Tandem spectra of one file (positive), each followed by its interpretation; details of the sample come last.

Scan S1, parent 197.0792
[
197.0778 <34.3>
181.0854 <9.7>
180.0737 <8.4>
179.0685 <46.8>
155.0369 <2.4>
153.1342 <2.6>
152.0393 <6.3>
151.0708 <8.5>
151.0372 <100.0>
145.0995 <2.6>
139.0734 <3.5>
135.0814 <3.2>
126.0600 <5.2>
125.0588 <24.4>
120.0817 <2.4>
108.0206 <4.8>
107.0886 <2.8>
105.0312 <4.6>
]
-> Peaks explained: 179.0685 C10H11O3+, 151.0372 C8H7O3+. Likely formula C10H12O4 ([M+H]+, ion C10H13O4+). It comes off at 2.2 min.
Structure candidates for C10H12O4 [M+H]+, most likely first: beta-Hydroxypropiovanillone, COc1cc(C(=O)CCO)ccc1O: 0.34 | Ethyl vanillate, CCOC(=O)c1ccc(O)c(OC)c1: 0.07 | 2,4'-dihydroxy-3'-methoxypropiophenone, COc1cc(C(=O)C(C)O)ccc1O: 0.03 | something else: 0.56

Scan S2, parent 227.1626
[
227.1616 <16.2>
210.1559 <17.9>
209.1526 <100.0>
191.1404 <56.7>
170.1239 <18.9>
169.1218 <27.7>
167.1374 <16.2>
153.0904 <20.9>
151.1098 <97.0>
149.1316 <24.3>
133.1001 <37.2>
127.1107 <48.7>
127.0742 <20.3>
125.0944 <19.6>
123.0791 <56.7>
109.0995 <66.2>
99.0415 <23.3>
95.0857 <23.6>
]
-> Fragments: 209.1526 C13H21O2+, 151.1098 C10H15O+, 123.0791 C8H11O+, 109.0995 C8H13+. Likely formula C13H22O3 ([M+H]+, ion C13H23O3+). It comes off at 2.9 min.

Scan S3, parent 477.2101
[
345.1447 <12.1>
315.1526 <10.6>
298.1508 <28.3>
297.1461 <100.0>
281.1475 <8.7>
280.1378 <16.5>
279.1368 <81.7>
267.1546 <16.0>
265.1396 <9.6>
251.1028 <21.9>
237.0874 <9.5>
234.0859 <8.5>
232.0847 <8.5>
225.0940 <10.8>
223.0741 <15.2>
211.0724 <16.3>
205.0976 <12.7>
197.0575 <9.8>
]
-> Fragments: 297.1461 C19H21O3+, 279.1368 C19H19O2+, 267.1546 C15H23O4+, 251.1028 C17H15O2+, 223.0741 C15H11O2+, 211.0724 C14H11O2+. Likely formula C25H32O9 ([M+H]+, ion C25H33O9+). It comes off at 3.2 min.

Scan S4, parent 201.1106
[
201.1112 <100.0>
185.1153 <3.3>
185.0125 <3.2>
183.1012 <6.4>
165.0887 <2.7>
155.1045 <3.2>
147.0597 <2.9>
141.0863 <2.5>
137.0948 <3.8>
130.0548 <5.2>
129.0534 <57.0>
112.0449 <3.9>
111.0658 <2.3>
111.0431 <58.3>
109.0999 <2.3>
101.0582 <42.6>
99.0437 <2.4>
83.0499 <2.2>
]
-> Assigned ions: 129.0534 C6H9O3+, 111.0431 C6H7O2+. The ion is C10H17O4+. It comes off at 3.4 min.

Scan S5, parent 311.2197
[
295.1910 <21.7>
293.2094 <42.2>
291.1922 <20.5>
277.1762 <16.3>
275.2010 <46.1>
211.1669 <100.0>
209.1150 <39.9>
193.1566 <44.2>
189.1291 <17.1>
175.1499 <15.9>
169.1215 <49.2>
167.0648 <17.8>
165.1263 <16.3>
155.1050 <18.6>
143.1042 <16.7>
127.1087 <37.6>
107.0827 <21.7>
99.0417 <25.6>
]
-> Peaks explained: 275.2010 C18H27O2+, 211.1669 C13H23O2+, 193.1566 C13H21O+, 169.1215 C10H17O2+. The ion is C18H31O4+. It comes off at 3.7 min.

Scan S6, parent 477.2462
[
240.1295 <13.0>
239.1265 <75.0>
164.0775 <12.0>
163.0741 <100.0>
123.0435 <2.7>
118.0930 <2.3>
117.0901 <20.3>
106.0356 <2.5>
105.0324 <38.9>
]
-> Fragments: 239.1265 C13H19O4+, 163.0741 C10H11O2+, 117.0901 C6H13O2+, 105.0324 C7H5O+. The ion is C26H37O8+. Likely class: Benzene and substituted derivatives. It comes off at 4.1 min.

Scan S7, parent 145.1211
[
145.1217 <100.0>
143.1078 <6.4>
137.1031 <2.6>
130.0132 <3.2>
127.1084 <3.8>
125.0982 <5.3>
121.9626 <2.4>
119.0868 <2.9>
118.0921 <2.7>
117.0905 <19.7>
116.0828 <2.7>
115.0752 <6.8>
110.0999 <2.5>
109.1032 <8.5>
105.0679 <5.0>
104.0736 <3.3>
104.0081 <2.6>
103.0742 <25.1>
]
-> Peaks explained: 117.0905 C6H13O2+, 115.0752 C6H11O2+, 103.0742 C5H11O2+. Likely formula C8H16O2 ([M+H]+, ion C8H17O2+). Likely class: Fatty Acyls. It comes off at 4.3 min.
Structure candidates for C8H16O2 [M+H]+, most likely first: Valproic acid, CCCC(CCC)C(=O)O: 0.19 | octanoate, CCCCCCCC(=O)O: 0.10 | Methyl heptanoate, CCCCCCC(=O)OC: 0.07 | 2-Ethylhexanoic acid, CCCCC(CC)C(=O)O: 0.05 | 2-Methylheptanoic acid, CCCCCC(C)C(=O)O: 0.05 | something else: 0.54

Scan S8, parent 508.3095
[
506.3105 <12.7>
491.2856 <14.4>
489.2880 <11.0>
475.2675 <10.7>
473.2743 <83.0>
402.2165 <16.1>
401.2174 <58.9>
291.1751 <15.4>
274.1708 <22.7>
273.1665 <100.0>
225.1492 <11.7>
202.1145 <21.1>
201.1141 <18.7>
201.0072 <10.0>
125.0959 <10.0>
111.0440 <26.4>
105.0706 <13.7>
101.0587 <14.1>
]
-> Main product ions: 491.2856 C24H43O10+, 473.2743 C24H41O9+, 291.1751 C14H27O6+, 273.1665 C14H25O5+, 111.0440 C6H7O2+, 101.0587 C5H9O2+. Likely formula C24H42O10 ([M+NH4]+, ion C24H46NO10+). It comes off at 4.6 min.
Structure candidates for C24H42O10 [M+NH4]+, most likely first: O=C(CCCCC(=O)OCCCCOC(=O)CCCCC(=O)OCCCCO)OCCCCO: 0.41 | something else: 0.59

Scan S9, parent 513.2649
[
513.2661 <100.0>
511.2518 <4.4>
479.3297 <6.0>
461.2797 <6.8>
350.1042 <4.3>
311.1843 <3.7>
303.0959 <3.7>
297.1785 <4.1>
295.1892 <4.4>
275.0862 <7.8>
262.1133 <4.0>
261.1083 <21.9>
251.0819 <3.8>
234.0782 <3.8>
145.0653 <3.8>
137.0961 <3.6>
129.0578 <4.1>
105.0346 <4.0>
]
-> Likely formula C24H42O10 ([M+Na]+, ion C24H42NaO10+). Another ion of the same compound would help confirm this. It comes off at 4.7 min.

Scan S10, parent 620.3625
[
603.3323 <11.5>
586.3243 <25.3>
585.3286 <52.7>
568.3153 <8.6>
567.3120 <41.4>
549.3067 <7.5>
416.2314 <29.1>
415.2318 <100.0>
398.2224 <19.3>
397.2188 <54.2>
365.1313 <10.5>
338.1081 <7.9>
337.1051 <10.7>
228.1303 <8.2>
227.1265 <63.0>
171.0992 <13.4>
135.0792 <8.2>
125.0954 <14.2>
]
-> Assigned ions: 585.3286 C30H49O11+, 415.2318 C21H35O8+, 397.2188 C21H33O7+, 227.1265 C12H19O4+. The ion is C30H54NO12+. It comes off at 5.2 min.

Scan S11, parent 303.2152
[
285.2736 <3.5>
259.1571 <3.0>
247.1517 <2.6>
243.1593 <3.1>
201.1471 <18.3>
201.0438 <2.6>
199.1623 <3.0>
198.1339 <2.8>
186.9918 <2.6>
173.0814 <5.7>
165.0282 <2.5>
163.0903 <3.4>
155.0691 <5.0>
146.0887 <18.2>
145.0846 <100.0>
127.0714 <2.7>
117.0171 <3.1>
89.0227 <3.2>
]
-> Fragments: 201.1471 C11H21O3+, 173.0814 C8H13O4+, 145.0846 C7H13O3+. Likely formula C16H30O5 ([M+H]+, ion C16H31O5+). Likely class: Fatty Acyls. It comes off at 6.7 min.
Structure candidates for C16H30O5 [M+H]+, most likely first: dibutyl 2-butoxybutanedioate, CCCCOC(=O)CC(OCCCC)C(=O)OCCCC: 0.50 | bis(2-methylpropyl) 2-(2-methylpropoxy)butanedioate, CC(C)COC(=O)CC(OCC(C)C)C(=O)OCC(C)C: 0.15 | something else: 0.35

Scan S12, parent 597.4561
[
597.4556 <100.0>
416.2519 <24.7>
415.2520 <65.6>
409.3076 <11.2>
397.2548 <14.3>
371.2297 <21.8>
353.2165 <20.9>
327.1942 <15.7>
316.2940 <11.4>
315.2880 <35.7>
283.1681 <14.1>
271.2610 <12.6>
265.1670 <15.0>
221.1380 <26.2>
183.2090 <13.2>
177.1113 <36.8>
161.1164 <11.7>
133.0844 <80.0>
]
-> Fragment formulas: 415.2520 C18H39O10+, 315.2880 C19H39O3+, 177.1113 C8H17O4+, 133.0844 C6H13O3+. Likely formula C31H64O10 ([M+H]+, ion C31H65O10+). Likely class: Organooxygen compounds. It comes off at 6.7 min.
Structure candidates for C31H64O10 [M+H]+, most likely first: CCCCCCCCCCCCCOCCOCCOCCOCCOCCOCCOCCOCCOCCO: 0.16 | CC(C)CCCCCCCCCCOCCOCCOCCOCCOCCOCCOCCOCCOCCO: 0.05 | something else: 0.79

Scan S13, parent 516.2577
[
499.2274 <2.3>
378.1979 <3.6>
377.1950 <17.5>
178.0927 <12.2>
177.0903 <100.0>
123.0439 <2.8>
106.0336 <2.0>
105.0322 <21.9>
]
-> Fragments: 377.1950 C21H29O6+, 177.0903 C11H13O2+, 105.0322 C7H5O+. Likely formula C28H34O8 ([M+NH4]+, ion C28H38NO8+). Likely class: Benzene and substituted derivatives. It comes off at 6.8 min.

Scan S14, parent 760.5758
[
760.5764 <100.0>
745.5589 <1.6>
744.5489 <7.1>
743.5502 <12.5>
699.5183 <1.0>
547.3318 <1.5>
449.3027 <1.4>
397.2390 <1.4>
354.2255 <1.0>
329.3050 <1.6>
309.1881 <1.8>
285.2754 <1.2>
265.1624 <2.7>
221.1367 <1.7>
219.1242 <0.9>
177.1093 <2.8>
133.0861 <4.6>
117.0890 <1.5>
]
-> The ion is C38H82NO13+. Likely class: Organooxygen compounds. It comes off at 7.2 min.

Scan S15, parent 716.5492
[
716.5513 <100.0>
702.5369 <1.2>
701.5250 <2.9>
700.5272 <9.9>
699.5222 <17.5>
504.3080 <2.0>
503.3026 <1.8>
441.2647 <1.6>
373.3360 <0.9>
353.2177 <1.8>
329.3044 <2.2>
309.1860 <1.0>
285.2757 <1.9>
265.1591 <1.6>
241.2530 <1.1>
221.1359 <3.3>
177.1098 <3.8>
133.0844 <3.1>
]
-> Main product ions: 699.5222 C36H75O12+, 329.3044 C20H41O3+, 285.2757 C18H37O2+, 221.1359 C10H21O5+, 177.1098 C8H17O4+, 133.0844 C6H13O3+. Likely formula C36H74O12 ([M+NH4]+, ion C36H78NO12+). Likely class: Organooxygen compounds. It comes off at 7.2 min.
Structure candidates for C36H74O12 [M+NH4]+, most likely first: CCCCCCCCCCCCCCOCCOCCOCCOCCOCCOCCOCCOCCOCCOCCOCCO: 0.52 | something else: 0.48

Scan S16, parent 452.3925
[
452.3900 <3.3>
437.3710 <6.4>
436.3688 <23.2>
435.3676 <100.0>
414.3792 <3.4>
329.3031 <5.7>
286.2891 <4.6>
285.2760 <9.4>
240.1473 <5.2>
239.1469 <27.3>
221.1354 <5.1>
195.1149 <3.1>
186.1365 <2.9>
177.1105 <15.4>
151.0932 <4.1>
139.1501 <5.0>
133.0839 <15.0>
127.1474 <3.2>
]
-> Likely formula C24H50O6 ([M+NH4]+, ion C24H54NO6+). Likely class: Organooxygen compounds. It comes off at 7.4 min.
Structure candidates for C24H50O6 [M+NH4]+, most likely first: CCCCCCCCCCCCCCOCCOCCOCCOCCOCCO: 0.52 | something else: 0.48

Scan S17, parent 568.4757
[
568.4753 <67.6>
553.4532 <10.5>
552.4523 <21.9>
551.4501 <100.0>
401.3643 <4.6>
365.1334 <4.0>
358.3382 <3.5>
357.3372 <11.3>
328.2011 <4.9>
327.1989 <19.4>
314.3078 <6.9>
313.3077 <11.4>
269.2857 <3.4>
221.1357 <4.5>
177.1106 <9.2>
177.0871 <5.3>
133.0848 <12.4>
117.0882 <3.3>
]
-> Fragments: 551.4501 C30H63O8+, 327.1989 C14H31O8+. Likely formula C30H62O8 ([M+NH4]+, ion C30H66NO8+). Likely class: Organooxygen compounds. It comes off at 8.0 min.
Structure candidates for C30H62O8 [M+NH4]+, most likely first: CCCCCCCCCCCCCCCCOCCOCCOCCOCCOCCOCCOCCO: 0.52 | CCCCCCCCC(CCCCCC)COCCOCCOCCOCCOCCOCCOCCO: 0.04 | something else: 0.44

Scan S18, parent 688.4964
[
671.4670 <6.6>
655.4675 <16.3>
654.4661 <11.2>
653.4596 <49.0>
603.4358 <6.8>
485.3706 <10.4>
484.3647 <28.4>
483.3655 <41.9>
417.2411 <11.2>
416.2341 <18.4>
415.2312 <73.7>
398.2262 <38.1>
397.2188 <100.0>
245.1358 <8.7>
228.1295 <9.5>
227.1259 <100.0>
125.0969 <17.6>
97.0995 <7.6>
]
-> Peaks explained: 653.4596 C37H65O9+, 415.2312 C21H35O8+, 227.1259 C12H19O4+. The ion is C37H70NO10+. Likely class: Glycerolipids. It comes off at 8.3 min.

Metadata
Source: Homo sapiens
Mass spectrometer: maXis
Material: skin swab
Title: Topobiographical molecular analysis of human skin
